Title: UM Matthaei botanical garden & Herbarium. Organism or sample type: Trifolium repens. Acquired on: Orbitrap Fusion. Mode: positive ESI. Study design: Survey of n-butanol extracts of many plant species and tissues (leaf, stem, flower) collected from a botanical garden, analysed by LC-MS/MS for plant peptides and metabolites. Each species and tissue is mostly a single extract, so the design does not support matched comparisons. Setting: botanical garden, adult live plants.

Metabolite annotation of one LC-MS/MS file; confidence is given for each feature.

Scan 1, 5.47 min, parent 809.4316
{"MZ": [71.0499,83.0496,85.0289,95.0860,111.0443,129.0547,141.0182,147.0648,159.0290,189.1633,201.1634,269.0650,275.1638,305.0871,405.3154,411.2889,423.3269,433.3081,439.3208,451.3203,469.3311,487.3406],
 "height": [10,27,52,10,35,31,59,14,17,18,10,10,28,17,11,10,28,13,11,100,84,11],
 "ann": ["C4H7O+","C5H7O+","C4H5O2+","C7H11+","C6H7O2+","C6H9O3+","C6H5O4+","C6H11O4+","C6H7O5+","C14H21+","C15H21+","C12H13O7+","C17H23O3+","C12H17O9+","C29H41O+","C27H39O3+","C29H43O2+","","C29H43O3+","C30H43O3+","C30H45O4+","C30H47O5+"]}
-> Ion C42H65O15+, likely [M+H]+ of C42H64O15; structure open. Estimated probability 0.95.

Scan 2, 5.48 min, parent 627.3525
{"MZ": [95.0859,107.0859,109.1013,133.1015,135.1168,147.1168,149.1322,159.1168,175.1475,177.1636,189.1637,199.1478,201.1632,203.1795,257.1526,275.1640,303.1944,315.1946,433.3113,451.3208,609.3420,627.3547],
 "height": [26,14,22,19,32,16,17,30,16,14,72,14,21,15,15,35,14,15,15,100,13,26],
 "ann": ["C7H11+","C8H11+","C8H13+","C10H13+","C10H15+","C11H15+","C11H17+","C12H15+","C13H19+","C13H21+","C14H21+","C15H19+","C15H21+","C15H23+","C17H21O2+","C17H23O3+","C19H27O3+","C20H27O3+","C30H41O2+","C30H43O3+","C36H49O8+","precursor"]}
-> Composition C36H51O9+; not identified further. Estimated probability 0.99.

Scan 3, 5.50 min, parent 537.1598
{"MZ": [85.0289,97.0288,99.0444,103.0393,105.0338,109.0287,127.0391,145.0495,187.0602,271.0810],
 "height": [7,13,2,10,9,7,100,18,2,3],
 "ann": ["C4H5O2+","C5H5O2+","","C4H7O3+","C7H5O+","C6H5O2+","C6H7O3+","C6H9O4+","",""]}
-> Composition C25H29O13+; not identified further. Class: Benzene and substituted derivatives. Estimated probability 0.95.

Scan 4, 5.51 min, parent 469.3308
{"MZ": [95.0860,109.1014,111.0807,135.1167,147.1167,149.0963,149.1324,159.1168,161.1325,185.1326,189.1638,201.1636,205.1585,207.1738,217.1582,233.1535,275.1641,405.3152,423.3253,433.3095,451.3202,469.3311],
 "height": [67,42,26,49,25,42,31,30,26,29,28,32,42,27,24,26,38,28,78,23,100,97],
 "ann": ["C7H11+","C8H13+","C7H11O+","C10H15+","C11H15+","C10H13O+","C11H17+","C12H15+","C12H17+","C14H17+","C14H21+","C15H21+","C14H21O+","C14H23O+","C15H21O+","C15H21O2+","C17H23O3+","C29H41O+","C29H43O2+","C30H41O2+","C30H43O3+","precursor"]}
-> Composition C30H45O4+; not identified further. Class: Prenol lipids. May be an in-source fragment. Estimated probability 1.00. Possibly an in-source product of 1.

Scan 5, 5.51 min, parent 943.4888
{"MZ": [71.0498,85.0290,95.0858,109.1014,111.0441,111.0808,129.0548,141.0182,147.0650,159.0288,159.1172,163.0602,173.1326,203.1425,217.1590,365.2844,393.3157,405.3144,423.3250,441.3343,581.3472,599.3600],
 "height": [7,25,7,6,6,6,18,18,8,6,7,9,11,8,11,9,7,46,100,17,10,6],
 "ann": ["C4H7O+","C4H5O2+","C7H11+","C8H13+","C6H7O2+","C7H11O+","C6H9O3+","C6H5O4+","C6H11O4+","C6H7O5+","C12H15+","C6H11O5+","C13H17+","C14H19O+","C15H21O+","C26H37O+","C28H41O+","C29H41O+","C29H43O2+","","C35H49O7+","C35H51O8+"]}
-> Ion C47H75O19+, likely [M+H]+ of C47H74O19; structure open. Estimated probability 0.93.

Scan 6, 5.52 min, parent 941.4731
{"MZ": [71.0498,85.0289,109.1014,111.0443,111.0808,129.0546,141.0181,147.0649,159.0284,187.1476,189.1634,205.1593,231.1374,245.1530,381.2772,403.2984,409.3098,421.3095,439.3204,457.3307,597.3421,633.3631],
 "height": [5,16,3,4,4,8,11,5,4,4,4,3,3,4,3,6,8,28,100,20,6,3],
 "ann": ["C4H7O+","C4H5O2+","","","","C6H9O3+","C6H5O4+","C6H11O4+","","","","","","C16H21O2+","","C29H39O+","C28H41O2+","C29H41O2+","C29H43O3+","C29H45O4+","C35H49O8+",""]}
-> Ion C47H73O19+, likely [M+H]+ of C47H72O19; structure open. Estimated probability 0.94.
Ranked candidates for C47H72O19 [M+H]+: CC1OC(OC2C(O)C(C(=O)O)OC(OC3CCC4(C)C(CCC5(C)C4CC=C4C6CC(C)(C)C(O)CC6C(=O)CC45C)C3(C)C=O)C2OC2OC(CO)C(O)C(O)C2O)C(O)C(O)C1O 13%; not listed 87%

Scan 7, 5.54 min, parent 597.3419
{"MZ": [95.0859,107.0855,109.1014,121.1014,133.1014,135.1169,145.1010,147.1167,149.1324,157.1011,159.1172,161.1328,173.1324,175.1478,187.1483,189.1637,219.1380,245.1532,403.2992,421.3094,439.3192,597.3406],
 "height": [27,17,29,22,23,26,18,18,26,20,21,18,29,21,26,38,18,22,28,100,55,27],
 "ann": ["C7H11+","C8H11+","C8H13+","C9H13+","C10H13+","C10H15+","C11H13+","C11H15+","C11H17+","C12H13+","C12H15+","C12H17+","C13H17+","C13H19+","C14H19+","C14H21+","C14H19O2+","C16H21O2+","C29H39O+","C29H41O2+","C29H43O3+","precursor"]}
-> Best ion formula, uncertain: C35H49O8+. Estimated probability 0.60.

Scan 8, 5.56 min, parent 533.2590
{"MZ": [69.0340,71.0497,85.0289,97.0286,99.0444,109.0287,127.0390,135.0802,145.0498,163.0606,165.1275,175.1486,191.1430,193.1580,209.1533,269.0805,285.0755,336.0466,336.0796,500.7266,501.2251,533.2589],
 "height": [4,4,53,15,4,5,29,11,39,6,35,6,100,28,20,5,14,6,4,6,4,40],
 "ann": ["C4H5O+","","C4H5O2+","C5H5O2+","C5H7O2+","C6H5O2+","C6H7O3+","C9H11O+","C6H9O4+","C6H11O5+","C11H17O+","C13H19+","C13H19O+","C13H21O+","C13H21O2+","C16H13O4+","C16H13O5+","","","","","precursor"]}
-> Composition C25H41O12+; not identified further. Estimated probability 0.98.

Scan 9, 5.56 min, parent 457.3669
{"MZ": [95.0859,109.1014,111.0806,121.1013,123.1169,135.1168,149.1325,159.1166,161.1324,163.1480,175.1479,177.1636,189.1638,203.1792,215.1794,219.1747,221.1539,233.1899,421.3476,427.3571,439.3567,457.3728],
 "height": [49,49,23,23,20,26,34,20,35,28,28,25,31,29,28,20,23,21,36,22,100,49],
 "ann": ["C7H11+","C8H13+","C7H11O+","C9H13+","C9H15+","C10H15+","C11H17+","C12H15+","C12H17+","C12H19+","C13H19+","C13H21+","C14H21+","C15H23+","C16H23+","C15H23O+","C14H21O2+","C16H25O+","","","C30H47O2+","precursor"]}
-> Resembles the [M+H]+ spectrum of Soyaspongenol C (CC1(C)C=CC2(C)CCC3(C)C(=CCC4C5(C)CCC(O)C(C)(CO)C5CCC43C)C2C1, m/z 441.3727); the precursor differs by +O. (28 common, 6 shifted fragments) That gives C30H48O3 ([M+H]+). The scaffold is a hypothesis.

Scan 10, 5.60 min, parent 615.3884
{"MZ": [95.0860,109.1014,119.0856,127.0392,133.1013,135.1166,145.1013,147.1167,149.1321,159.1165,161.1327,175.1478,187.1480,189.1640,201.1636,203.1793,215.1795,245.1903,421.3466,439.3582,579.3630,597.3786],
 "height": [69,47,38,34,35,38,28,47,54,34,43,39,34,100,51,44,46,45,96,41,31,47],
 "ann": ["C7H11+","C8H13+","C9H11+","","C10H13+","C10H15+","C11H13+","C11H15+","C11H17+","C12H15+","C12H17+","C13H19+","C14H19+","C14H21+","C15H21+","C15H23+","C16H23+","C17H25O+","C30H45O+","C30H47O2+","","C36H53O7+"]}
-> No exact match. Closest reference: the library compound, CC(=O)OCC1(C)C(OC(C)=O)CCC2(C)CC3CCC4=C(CC(=O)C5C4(C)CCC(OC(C)=O)C5(C)C)CC3(C)CC21 ([M+H]+ 599.3942), shifted by +15.9949 (+O). (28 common, 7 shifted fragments) Likely C36H54O8, observed as [M+H]+. Likely change: an extra oxygen (hydroxylated or oxidized form). The scaffold is a hypothesis.

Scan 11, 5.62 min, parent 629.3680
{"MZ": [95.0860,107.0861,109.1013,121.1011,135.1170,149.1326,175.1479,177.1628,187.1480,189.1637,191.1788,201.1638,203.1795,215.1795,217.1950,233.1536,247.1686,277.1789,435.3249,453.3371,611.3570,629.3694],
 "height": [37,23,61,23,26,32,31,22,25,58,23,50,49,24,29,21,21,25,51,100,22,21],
 "ann": ["C7H11+","C8H11+","C8H13+","C9H13+","C10H15+","C11H17+","C13H19+","","C14H19+","C14H21+","C14H23+","C15H21+","C15H23+","C16H23+","C16H25+","C15H21O2+","C16H23O2+","C17H25O3+","C30H43O2+","C30H45O3+","C36H51O8+","precursor"]}
-> Composition C36H53O9+; not identified further. Estimated probability 0.97.

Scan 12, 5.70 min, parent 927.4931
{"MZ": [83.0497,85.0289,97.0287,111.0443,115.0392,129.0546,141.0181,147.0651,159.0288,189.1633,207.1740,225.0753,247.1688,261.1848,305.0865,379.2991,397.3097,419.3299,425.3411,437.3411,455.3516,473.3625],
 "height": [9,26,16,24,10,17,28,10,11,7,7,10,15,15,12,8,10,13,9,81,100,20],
 "ann": ["C5H7O+","C4H5O2+","C5H5O2+","C6H7O2+","C5H7O3+","C6H9O3+","C6H5O4+","C6H11O4+","C6H7O5+","C14H21+","C14H23O+","C11H13O5+","C16H23O2+","C17H25O2+","C12H17O9+","C27H39O+","C27H41O2+","C30H43O+","C29H45O2+","C30H45O2+","C30H47O3+","C30H49O4+"]}
-> Ion C47H75O18+, likely [M+H]+ of C47H74O18; structure open. Estimated probability 0.95.

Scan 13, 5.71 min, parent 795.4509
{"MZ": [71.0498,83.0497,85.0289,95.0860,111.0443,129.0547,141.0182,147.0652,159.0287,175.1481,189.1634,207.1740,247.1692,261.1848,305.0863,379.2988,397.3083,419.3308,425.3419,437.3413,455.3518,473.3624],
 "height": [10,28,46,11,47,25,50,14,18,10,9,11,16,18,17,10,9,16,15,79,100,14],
 "ann": ["C4H7O+","C5H7O+","C4H5O2+","C7H11+","C6H7O2+","C6H9O3+","C6H5O4+","C6H11O4+","C6H7O5+","C13H19+","C14H21+","C14H23O+","C16H23O2+","C17H25O2+","C12H17O9+","C27H39O+","","C30H43O+","C29H45O2+","C30H45O2+","C30H47O3+","C30H49O4+"]}
-> Ion C42H67O14+, likely [M+H]+ of C42H66O14; structure open. Class: Prenol lipids. Estimated probability 0.95.

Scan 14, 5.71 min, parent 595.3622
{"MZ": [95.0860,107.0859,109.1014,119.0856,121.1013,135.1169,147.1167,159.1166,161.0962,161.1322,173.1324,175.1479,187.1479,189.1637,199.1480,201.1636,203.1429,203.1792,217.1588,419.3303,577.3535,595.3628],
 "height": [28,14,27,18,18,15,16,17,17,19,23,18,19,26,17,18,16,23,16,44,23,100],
 "ann": ["C7H11+","C8H11+","C8H13+","C9H11+","C9H13+","C10H15+","C11H15+","C12H15+","","C12H17+","C13H17+","C13H19+","C14H19+","C14H21+","C15H19+","C15H21+","","C15H23+","","C30H43O+","C36H49O6+","precursor"]}
-> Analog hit: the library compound | CC(=O)OCC1(C)C(OC(C)=O)CCC2(C)CC3CCC4C(=CC(=O)C5C(C)(C)C(OC(C)=O)CCC45C)CC3(C)CC21 | [M+H]+ | delta -4.0313 | -H4. (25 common, 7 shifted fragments) Ion C36H51O7+, neutral C36H50O7. The link is tentative.

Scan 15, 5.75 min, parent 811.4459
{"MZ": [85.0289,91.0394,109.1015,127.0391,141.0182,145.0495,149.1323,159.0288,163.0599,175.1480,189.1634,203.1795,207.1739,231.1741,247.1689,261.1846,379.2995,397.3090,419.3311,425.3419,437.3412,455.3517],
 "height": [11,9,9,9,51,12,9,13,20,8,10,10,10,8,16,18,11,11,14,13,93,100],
 "ann": ["C4H5O2+","C3H7O3+","C8H13+","C6H7O3+","C6H5O4+","C6H9O4+","C11H17+","C6H7O5+","C6H11O5+","C13H19+","C14H21+","C15H23+","C14H23O+","C16H23O+","C16H23O2+","C17H25O2+","C27H39O+","C27H41O2+","C30H43O+","C29H45O2+","C30H45O2+","C30H47O3+"]}
-> Ion C42H67O15+, likely [M+H]+ of C42H66O15; structure open. Estimated probability 0.81.
Ranked candidates for C42H66O15 [M+H]+: Azukisaponin III, CC1(C(=O)O)CCC2(C)CCC3(C)C(=CCC4C5(C)CCC(OC6OC(C(=O)O)C(O)C(O)C6OC6OC(CO)C(O)C(O)C6O)C(C)(CO)C5CCC43C)C2C1 12%; not listed 88%

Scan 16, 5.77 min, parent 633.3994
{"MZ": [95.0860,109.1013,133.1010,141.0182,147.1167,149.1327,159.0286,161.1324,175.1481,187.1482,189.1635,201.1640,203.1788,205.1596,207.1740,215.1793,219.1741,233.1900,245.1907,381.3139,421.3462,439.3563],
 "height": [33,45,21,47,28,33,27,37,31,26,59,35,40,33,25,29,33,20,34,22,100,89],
 "ann": ["C7H11+","C8H13+","C10H13+","C6H5O4+","C11H15+","C11H17+","C6H7O5+","C12H17+","C13H19+","C14H19+","C14H21+","C15H21+","C15H23+","C14H21O+","C14H23O+","C16H23+","C15H23O+","C16H25O+","C17H25O+","C27H41O+","C30H45O+","C30H47O2+"]}
-> Composition C36H57O9+; not identified further. Estimated probability 0.94.

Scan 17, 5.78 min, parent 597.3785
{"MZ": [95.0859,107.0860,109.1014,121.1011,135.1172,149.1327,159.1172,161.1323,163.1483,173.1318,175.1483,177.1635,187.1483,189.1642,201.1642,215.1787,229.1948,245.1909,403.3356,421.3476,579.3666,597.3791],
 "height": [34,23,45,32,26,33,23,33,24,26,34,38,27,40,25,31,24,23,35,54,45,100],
 "ann": ["C7H11+","C8H11+","C8H13+","C9H13+","C10H15+","C11H17+","C12H15+","C12H17+","C12H19+","C13H17+","C13H19+","C13H21+","C14H19+","C14H21+","C15H21+","C16H23+","C17H25+","C17H25O+","C30H43+","C30H45O+","C36H51O6+","precursor"]}
-> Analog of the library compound (CC(=O)OCC1(C)C(OC(C)=O)CCC2(C)CC3CCC4=C(CC(=O)C5C4(C)CCC(OC(C)=O)C5(C)C)CC3(C)CC21); mass difference -2.0157, -H2. 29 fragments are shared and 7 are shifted. Formula C36H52O7, [M+H]+. Suggests two fewer hydrogens (one more ring or double bond). The formula is firmer than the structure.

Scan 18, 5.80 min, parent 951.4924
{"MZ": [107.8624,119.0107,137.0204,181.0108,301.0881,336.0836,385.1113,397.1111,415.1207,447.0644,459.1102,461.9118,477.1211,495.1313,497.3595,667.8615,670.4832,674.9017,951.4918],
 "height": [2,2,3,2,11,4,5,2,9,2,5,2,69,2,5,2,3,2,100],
 "ann": ["","","","","","","C15H22NaO10+","","C16H24NaO11+","","","","","","C30H50NaO4+","","","","precursor"]}
-> Ion C47H76NaO18+, likely [M+Na]+ of C47H76O18; structure open. Estimated probability 0.98.
Ranked candidates for C47H76O18 [M+Na]+: CC1OC(OC2C(OC3C(OC4CCC5(C)C(CCC6(C)C5CC=C5C7CC(C)(CO)CC(O)C7(C)CCC56C)C4(C)CO)OC(C(=O)O)C(O)C3O)OCC(O)C2O)C(O)C(O)C1O 20%; CC1OC(OC2C(OC3C(OC4CCC5(C)C(CCC6(C)C5CC=C5C7CC(C)(C)C(O)C(O)C7(C)CCC56C)C4(C)CO)OC(C(=O)O)C(O)C3O)OCC(O)C2O)C(O)C(O)C1O 3%; not listed 77%

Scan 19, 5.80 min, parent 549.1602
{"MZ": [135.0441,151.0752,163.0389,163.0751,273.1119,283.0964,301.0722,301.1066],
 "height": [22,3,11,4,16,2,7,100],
 "ann": ["C8H7O2+","","C9H7O3+","","C16H17O4+","","C16H13O6+","C17H17O5+"]}
-> Ion C26H29O13+, likely [M+H]+ of C26H28O13; structure open. Class: Isoflavonoids. Estimated probability 0.95.

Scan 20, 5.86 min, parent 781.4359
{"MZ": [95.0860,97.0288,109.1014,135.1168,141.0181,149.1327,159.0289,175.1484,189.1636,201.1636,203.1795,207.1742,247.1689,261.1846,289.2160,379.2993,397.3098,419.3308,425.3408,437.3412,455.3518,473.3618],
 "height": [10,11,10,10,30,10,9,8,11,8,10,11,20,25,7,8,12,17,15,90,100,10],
 "ann": ["C7H11+","C5H5O2+","C8H13+","C10H15+","C6H5O4+","C11H17+","C6H7O5+","C13H19+","C14H21+","C15H21+","C15H23+","C14H23O+","C16H23O2+","C17H25O2+","C19H29O2+","C27H39O+","C27H41O2+","C30H43O+","C29H45O2+","C30H45O2+","C30H47O3+","C30H49O4+"]}
-> Ion C41H65O14+, likely [M+H]+ of C41H64O14; structure open. Estimated probability 0.96.

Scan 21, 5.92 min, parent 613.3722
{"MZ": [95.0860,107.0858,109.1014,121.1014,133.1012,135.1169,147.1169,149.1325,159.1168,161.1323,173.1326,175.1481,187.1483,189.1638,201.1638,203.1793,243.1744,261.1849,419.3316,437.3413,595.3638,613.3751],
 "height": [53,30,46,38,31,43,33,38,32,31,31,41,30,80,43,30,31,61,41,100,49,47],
 "ann": ["C7H11+","C8H11+","C8H13+","C9H13+","C10H13+","C10H15+","C11H15+","C11H17+","C12H15+","C12H17+","C13H17+","C13H19+","C14H19+","C14H21+","C15H21+","C15H23+","C17H23O+","C17H25O2+","C30H43O+","C30H45O2+","C36H51O7+","precursor"]}
-> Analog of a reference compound (CC(=O)OCC1(C)C(OC(C)=O)CCC2(C)CC3CCC4C(=CC(=O)C5C(C)(C)C(OC(C)=O)CCC45C)CC3(C)CC21); mass difference +13.9793, +O -H2. 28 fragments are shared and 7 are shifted. So [M+H]+ of C36H52O8. Likely change: CH2 oxidized to a carbonyl. The link is tentative.

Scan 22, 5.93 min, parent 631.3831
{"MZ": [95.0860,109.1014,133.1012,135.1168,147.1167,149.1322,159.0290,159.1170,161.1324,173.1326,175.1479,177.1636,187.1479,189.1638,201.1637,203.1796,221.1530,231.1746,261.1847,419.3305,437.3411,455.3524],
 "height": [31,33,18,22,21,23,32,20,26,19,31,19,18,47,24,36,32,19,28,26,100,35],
 "ann": ["C7H11+","C8H13+","C10H13+","C10H15+","C11H15+","C11H17+","","C12H15+","C12H17+","C13H17+","C13H19+","C13H21+","C14H19+","C14H21+","C15H21+","C15H23+","C14H21O2+","","C17H25O2+","","C30H45O2+","C30H47O3+"]}
-> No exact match. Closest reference: a known compound, CC(=O)OCC1(C)C(OC(C)=O)CCC2(C)CC3CCC4=C(CC(=O)C5C4(C)CCC(OC(C)=O)C5(C)C)CC3(C)CC21 ([M+H]+ 599.3942), shifted by +31.9898 (+O2). (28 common, 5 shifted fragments) Formula C36H54O9, [M+H]+. The link is tentative.

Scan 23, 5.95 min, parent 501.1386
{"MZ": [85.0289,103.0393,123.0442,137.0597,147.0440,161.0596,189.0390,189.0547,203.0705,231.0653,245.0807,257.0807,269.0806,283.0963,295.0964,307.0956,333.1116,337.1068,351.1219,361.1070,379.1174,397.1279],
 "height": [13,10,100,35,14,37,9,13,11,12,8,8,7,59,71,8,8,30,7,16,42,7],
 "ann": ["C4H5O2+","C4H7O3+","C7H7O2+","C8H9O2+","C9H7O2+","C10H9O2+","C7H9O6+","C11H9O3+","C12H11O3+","C13H11O4+","C14H13O4+","C15H13O4+","C16H13O4+","C17H15O4+","C18H15O4+","C19H15O4+","C21H17O4+","C20H17O5+","C21H19O5+","C22H17O5+","C22H19O6+","C22H21O7+"]}
-> Composition C25H25O11+; not identified further. Class: Isoflavonoids. Estimated probability 1.00.

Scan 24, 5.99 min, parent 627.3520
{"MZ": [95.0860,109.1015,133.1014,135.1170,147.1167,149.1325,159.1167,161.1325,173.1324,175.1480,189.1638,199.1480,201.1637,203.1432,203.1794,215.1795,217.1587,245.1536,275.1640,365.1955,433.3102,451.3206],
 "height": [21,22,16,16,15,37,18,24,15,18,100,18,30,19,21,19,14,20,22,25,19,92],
 "ann": ["C7H11+","C8H13+","C10H13+","C10H15+","C11H15+","C11H17+","C12H15+","C12H17+","C13H17+","C13H19+","C14H21+","C15H19+","C15H21+","C14H19O+","C15H23+","C16H23+","C15H21O+","C16H21O2+","C17H23O3+","C20H29O6+","C30H41O2+","C30H43O3+"]}
-> Composition C36H51O9+; not identified further. Estimated probability 0.99.

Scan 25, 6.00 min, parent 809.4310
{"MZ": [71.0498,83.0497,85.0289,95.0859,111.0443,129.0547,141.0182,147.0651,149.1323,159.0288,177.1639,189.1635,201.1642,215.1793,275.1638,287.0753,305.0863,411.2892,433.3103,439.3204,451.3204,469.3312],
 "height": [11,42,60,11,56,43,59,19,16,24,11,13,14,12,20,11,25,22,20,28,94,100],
 "ann": ["C4H7O+","C5H7O+","C4H5O2+","C7H11+","C6H7O2+","C6H9O3+","C6H5O4+","C6H11O4+","C11H17+","C6H7O5+","C13H21+","C14H21+","C15H21+","C16H23+","C17H23O3+","C12H15O8+","C12H17O9+","C27H39O3+","C30H41O2+","C29H43O3+","C30H43O3+","C30H45O4+"]}
-> Ion C42H65O15+, likely [M+H]+ of C42H64O15; structure open. Estimated probability 0.96.
